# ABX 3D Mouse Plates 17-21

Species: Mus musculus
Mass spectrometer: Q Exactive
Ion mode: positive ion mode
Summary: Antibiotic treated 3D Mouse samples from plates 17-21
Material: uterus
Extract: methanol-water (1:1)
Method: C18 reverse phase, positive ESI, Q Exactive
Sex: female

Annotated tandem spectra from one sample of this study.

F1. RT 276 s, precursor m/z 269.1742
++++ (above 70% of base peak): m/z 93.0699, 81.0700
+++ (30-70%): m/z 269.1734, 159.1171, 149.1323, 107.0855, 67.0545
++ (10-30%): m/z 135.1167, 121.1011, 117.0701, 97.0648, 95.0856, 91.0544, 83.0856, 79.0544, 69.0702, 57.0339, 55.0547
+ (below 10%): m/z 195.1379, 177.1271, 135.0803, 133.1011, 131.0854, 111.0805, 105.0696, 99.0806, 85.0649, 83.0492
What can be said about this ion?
Ion formula C15H25O4+; adduct and structure open.
Annotated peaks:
55.0547: C4H7+
57.0339: C3H5O+
67.0545: C5H7+
69.0702: C5H9+
79.0544: C6H7+ (loss of C9H18O4)
81.0700: C6H9+ (loss of C9H16O4)
83.0492: C5H7O+ (loss of C10H18O3)
83.0856: C6H11+ (loss of C9H14O4)
85.0649: C5H9O+ (loss of C10H16O3)
91.0544: C7H7+ (loss of C8H18O4)
93.0699: C7H9+ (loss of C8H16O4)
95.0856: C7H11+ (loss of C8H14O4)
97.0648: C6H9O+ (loss of C9H16O3)
99.0806: C6H11O+ (loss of C9H14O3)
105.0696: C8H9+ (loss of C7H16O4)
107.0855: C8H11+ (loss of C7H14O4)
111.0805: C7H11O+ (loss of C8H14O3)
117.0701: C9H9+ (loss of C6H16O4)
121.1011: C9H13+ (loss of C6H12O4)
131.0854: C10H11+ (loss of C5H14O4)
133.1011: C10H13+ (loss of C5H12O4)
135.1167: C10H15+ (loss of C5H10O4)
149.1323: C11H17+ (loss of C4H8O4)
159.1171: C12H15+ (loss of C3H10O4)
177.1271: C12H17O+ (loss of C3H8O3)
195.1379: C12H19O2+ (loss of C3H6O2)
269.1734: precursor

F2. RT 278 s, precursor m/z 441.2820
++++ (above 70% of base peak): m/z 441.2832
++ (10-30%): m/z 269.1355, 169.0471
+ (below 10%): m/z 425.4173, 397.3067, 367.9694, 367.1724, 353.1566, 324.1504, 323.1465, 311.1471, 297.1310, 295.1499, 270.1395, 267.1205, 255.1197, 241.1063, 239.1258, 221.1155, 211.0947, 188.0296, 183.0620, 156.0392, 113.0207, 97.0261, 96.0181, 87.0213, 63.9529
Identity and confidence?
Unassigned.

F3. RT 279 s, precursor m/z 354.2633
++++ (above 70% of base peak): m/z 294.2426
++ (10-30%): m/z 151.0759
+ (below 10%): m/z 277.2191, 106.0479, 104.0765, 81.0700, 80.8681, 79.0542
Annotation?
Ion formula C20H36NO4+; adduct and structure open.
Annotated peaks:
79.0542: C6H7+
81.0700: C6H9+
151.0759: C9H11O2+
294.2426: C18H32NO2+ (loss of C2H4O2)

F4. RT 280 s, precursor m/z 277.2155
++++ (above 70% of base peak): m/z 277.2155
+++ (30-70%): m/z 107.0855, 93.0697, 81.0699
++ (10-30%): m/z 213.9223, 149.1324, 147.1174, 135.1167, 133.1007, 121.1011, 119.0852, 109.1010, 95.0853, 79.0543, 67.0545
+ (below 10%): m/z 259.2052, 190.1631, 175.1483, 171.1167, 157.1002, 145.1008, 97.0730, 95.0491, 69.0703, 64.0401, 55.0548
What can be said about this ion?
Ion formula C18H29O2+; adduct and structure open. Likely class: Fatty Acyls.
Annotated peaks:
55.0548: C4H7+
67.0545: C5H7+
69.0703: C5H9+
79.0543: C6H7+ (loss of C12H22O2)
81.0699: C6H9+ (loss of C12H20O2)
93.0697: C7H9+ (loss of C11H20O2)
95.0491: C6H7O+ (loss of C12H22O)
95.0853: C7H11+ (loss of C11H18O2)
107.0855: C8H11+ (loss of C10H18O2)
109.1010: C8H13+ (loss of C10H16O2)
119.0852: C9H11+ (loss of C9H18O2)
121.1011: C9H13+ (loss of C9H16O2)
133.1007: C10H13+ (loss of C8H16O2)
135.1167: C10H15+ (loss of C8H14O2)
145.1008: C11H13+ (loss of C7H16O2)
147.1174: C11H15+ (loss of C7H14O2)
149.1324: C11H17+ (loss of C7H12O2)
175.1483: C13H19+ (loss of C5H10O2)
259.2052: C18H27O+ (loss of H2O)
277.2155: precursor

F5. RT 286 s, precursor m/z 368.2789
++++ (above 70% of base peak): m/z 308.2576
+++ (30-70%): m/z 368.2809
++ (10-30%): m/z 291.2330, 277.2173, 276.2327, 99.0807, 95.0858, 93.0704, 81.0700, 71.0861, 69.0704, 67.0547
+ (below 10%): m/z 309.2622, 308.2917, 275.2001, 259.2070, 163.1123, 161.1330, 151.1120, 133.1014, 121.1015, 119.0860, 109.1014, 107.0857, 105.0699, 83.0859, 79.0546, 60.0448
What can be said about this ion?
Ion formula C21H38NO4+; adduct and structure open.
Annotated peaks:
60.0448: C2H6NO+
67.0547: C5H7+
69.0704: C5H9+
71.0861: C5H11+
79.0546: C6H7+
81.0700: C6H9+
93.0704: C7H9+
95.0858: C7H11+
99.0807: C6H11O+
105.0699: C8H9+
107.0857: C8H11+
109.1014: C8H13+
119.0860: C9H11+
121.1015: C9H13+
151.1120: C10H15O+
161.1330: C12H17+
276.2327: C18H30NO+ (loss of C3H8O3)
308.2576: C19H34NO2+ (loss of C2H4O2)
368.2809: precursor

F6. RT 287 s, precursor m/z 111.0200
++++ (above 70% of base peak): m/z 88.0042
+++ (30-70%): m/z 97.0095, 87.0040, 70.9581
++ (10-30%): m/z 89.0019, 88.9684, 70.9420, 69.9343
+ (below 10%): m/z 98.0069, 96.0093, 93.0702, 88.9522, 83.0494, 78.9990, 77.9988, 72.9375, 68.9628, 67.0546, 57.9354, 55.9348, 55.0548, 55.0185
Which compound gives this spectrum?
Unassigned.

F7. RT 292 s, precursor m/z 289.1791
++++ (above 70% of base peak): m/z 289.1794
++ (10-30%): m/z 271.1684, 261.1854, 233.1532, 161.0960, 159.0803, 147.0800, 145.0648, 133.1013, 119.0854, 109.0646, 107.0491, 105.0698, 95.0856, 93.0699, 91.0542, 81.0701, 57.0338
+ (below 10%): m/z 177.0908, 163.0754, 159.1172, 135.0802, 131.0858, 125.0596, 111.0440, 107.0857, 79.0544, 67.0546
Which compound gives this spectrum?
Ion formula C18H25O3+; adduct and structure open.
Annotated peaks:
57.0338: C3H5O+
67.0546: C5H7+
79.0544: C6H7+
81.0701: C6H9+
91.0542: C7H7+ (loss of C11H18O3)
93.0699: C7H9+ (loss of C11H16O3)
95.0856: C7H11+ (loss of C11H14O3)
105.0698: C8H9+ (loss of C10H16O3)
107.0491: C7H7O+ (loss of C11H18O2)
107.0857: C8H11+ (loss of C10H14O3)
109.0646: C7H9O+ (loss of C11H16O2)
111.0440: C6H7O2+ (loss of C12H18O)
119.0854: C9H11+ (loss of C9H14O3)
125.0596: C7H9O2+ (loss of C11H16O)
131.0858: C10H11+ (loss of C8H14O3)
133.1013: C10H13+ (loss of C8H12O3)
135.0802: C9H11O+ (loss of C9H14O2)
145.0648: C10H9O+ (loss of C8H16O2)
147.0800: C10H11O+ (loss of C8H14O2)
159.0803: C11H11O+ (loss of C7H14O2)
159.1172: C12H15+ (loss of C6H10O3)
161.0960: C11H13O+ (loss of C7H12O2)
163.0754: C10H11O2+ (loss of C8H14O)
177.0908: C11H13O2+ (loss of C7H12O)
233.1532: C15H21O2+ (loss of C3H4O)
261.1854: C17H25O2+ (loss of CO)
271.1684: C18H23O2+ (loss of H2O)
289.1794: precursor

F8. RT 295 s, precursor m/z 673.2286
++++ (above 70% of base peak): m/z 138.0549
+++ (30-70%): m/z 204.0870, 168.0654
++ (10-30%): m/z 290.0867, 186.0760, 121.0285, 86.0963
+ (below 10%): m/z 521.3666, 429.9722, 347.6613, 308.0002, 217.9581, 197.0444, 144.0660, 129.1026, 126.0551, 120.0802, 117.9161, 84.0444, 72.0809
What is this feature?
Ion formula C25H41N2O19+; adduct and structure open. Likely class: Organooxygen compounds.
Chance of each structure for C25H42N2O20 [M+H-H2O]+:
beta-Neup5Gc-(2->6)-Galp-(1->4)-GlcpNAc, CC(=O)NC1C(O)OC(CO)C(OC2OC(COC3(C(=O)O)CC(O)C(NC(=O)CO)C(C(O)C(O)CO)O3)C(O)C(O)C2O)C1O 9%
alpha-Neup5Gc-(2->3)-Galp-(1->4)-GlcNAcp, CC(=O)NC1C(O)OC(CO)C(OC2OC(CO)C(O)C(OC3(C(=O)O)CC(O)C(NC(=O)CO)C(C(O)C(O)CO)O3)C2O)C1O 4%
other 87%
Annotated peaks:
72.0809: C4H10N+
84.0444: C4H6NO+
86.0963: C5H12N+
121.0285: C7H5O2+
126.0551: C6H8NO2+
138.0549: C7H8NO2+
144.0660: C6H10NO3+
168.0654: C8H10NO3+
186.0760: C8H12NO4+
197.0444: C9H9O5+
204.0870: C8H14NO5+
290.0867: C11H16NO8+

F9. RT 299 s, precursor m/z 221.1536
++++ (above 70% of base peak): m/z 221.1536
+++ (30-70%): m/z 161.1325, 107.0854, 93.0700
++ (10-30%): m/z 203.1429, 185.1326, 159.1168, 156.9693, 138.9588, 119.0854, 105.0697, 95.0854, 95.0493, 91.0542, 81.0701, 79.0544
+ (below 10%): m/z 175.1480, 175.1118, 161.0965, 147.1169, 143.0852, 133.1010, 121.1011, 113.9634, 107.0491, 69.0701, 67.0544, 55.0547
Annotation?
Ion formula C14H21O2+; adduct and structure open.
Annotated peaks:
55.0547: C4H7+ (loss of C10H14O2)
67.0544: C5H7+ (loss of C9H14O2)
69.0701: C5H9+ (loss of C9H12O2)
79.0544: C6H7+ (loss of C8H14O2)
81.0701: C6H9+ (loss of C8H12O2)
91.0542: C7H7+ (loss of C7H14O2)
93.0700: C7H9+ (loss of C7H12O2)
95.0493: C6H7O+ (loss of C8H14O)
95.0854: C7H11+ (loss of C7H10O2)
105.0697: C8H9+ (loss of C6H12O2)
107.0491: C7H7O+ (loss of C7H14O)
107.0854: C8H11+ (loss of C6H10O2)
119.0854: C9H11+ (loss of C5H10O2)
121.1011: C9H13+ (loss of C5H8O2)
133.1010: C10H13+ (loss of C4H8O2)
143.0852: C11H11+ (loss of C3H10O2)
147.1169: C11H15+ (loss of C3H6O2)
159.1168: C12H15+ (loss of C2H6O2)
161.0965: C11H13O+ (loss of C3H8O)
161.1325: C12H17+ (loss of C2H4O2)
175.1118: C12H15O+ (loss of C2H6O)
175.1480: C13H19+ (loss of CH2O2)
185.1326: C14H17+ (loss of 2 H2O)
203.1429: C14H19O+ (loss of H2O)
221.1536: precursor

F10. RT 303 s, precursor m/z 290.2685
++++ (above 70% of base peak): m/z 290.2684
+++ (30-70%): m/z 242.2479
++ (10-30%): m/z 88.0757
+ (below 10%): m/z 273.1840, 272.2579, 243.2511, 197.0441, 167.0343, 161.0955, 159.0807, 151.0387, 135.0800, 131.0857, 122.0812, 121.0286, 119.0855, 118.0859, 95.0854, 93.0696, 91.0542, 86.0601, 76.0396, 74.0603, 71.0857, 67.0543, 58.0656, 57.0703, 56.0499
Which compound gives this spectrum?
Ion formula C16H36NO3+; adduct and structure open. Likely class: Organonitrogen compounds.
Annotated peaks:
56.0499: C3H6N+
57.0703: C4H9+
58.0656: C3H8N+
74.0603: C3H8NO+
88.0757: C4H10NO+
118.0859: C5H12NO2+ (loss of C11H24O)
119.0855: C9H11+ (loss of C7H25NO3)
122.0812: C4H12NO3+ (loss of C12H24)
242.2479: C15H32NO+ (loss of CH4O2)
290.2684: precursor

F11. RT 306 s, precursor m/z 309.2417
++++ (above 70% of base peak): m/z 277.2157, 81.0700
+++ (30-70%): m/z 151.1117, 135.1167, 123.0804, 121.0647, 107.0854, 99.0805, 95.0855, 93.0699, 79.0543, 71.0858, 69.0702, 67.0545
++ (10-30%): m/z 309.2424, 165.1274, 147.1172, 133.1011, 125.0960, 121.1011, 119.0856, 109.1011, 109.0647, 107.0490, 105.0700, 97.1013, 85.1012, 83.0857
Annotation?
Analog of FA 18:3;O; mass difference +14.0157, +CH2. That gives C19H32O3 ([M+H]+). Reads as one more CH2 (methylated form or homolog). The scaffold is a hypothesis.
Annotated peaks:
67.0545: C5H7+
69.0702: C5H9+
71.0858: C5H11+
79.0543: C6H7+
81.0700: C6H9+
83.0857: C6H11+
85.1012: C6H13+
93.0699: C7H9+
95.0855: C7H11+
97.1013: C7H13+
99.0805: C6H11O+
105.0700: C8H9+
107.0490: C7H7O+
107.0854: C8H11+
109.0647: C7H9O+
109.1011: C8H13+
119.0856: C9H11+ (loss of C10H22O3)
121.0647: C8H9O+ (loss of C11H24O2)
121.1011: C9H13+ (loss of C10H20O3)
123.0804: C8H11O+ (loss of C11H22O2)
125.0960: C8H13O+ (loss of C11H20O2)
133.1011: C10H13+ (loss of C9H20O3)
135.1167: C10H15+ (loss of C9H18O3)
147.1172: C11H15+ (loss of C8H18O3)
151.1117: C10H15O+ (loss of C9H18O2)
165.1274: C11H17O+ (loss of C8H16O2)
277.2157: C18H29O2+ (loss of CH4O)
309.2424: precursor

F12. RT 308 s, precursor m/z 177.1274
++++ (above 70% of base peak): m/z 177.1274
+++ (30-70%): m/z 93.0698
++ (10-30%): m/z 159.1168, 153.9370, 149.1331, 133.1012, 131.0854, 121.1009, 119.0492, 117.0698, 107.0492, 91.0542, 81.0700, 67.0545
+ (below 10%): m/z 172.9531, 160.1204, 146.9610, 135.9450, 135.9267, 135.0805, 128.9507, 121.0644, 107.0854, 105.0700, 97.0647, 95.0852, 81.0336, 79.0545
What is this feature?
Ion formula C12H17O+; adduct and structure open.
Annotated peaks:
67.0545: C5H7+ (loss of C7H10O)
79.0545: C6H7+ (loss of C6H10O)
81.0336: C5H5O+ (loss of C7H12)
81.0700: C6H9+ (loss of C6H8O)
91.0542: C7H7+ (loss of C5H10O)
93.0698: C7H9+ (loss of C5H8O)
95.0852: C7H11+ (loss of C5H6O)
97.0647: C6H9O+ (loss of C6H8)
105.0700: C8H9+ (loss of C4H8O)
107.0492: C7H7O+ (loss of C5H10)
107.0854: C8H11+ (loss of C4H6O)
117.0698: C9H9+ (loss of C3H8O)
119.0492: C8H7O+ (loss of C4H10)
121.0644: C8H9O+ (loss of C4H8)
121.1009: C9H13+ (loss of C3H4O)
131.0854: C10H11+ (loss of C2H6O)
133.1012: C10H13+ (loss of C2H4O)
135.0805: C9H11O+ (loss of C3H6)
149.1331: C11H17+ (loss of CO)
159.1168: C12H15+ (loss of H2O)
177.1274: precursor
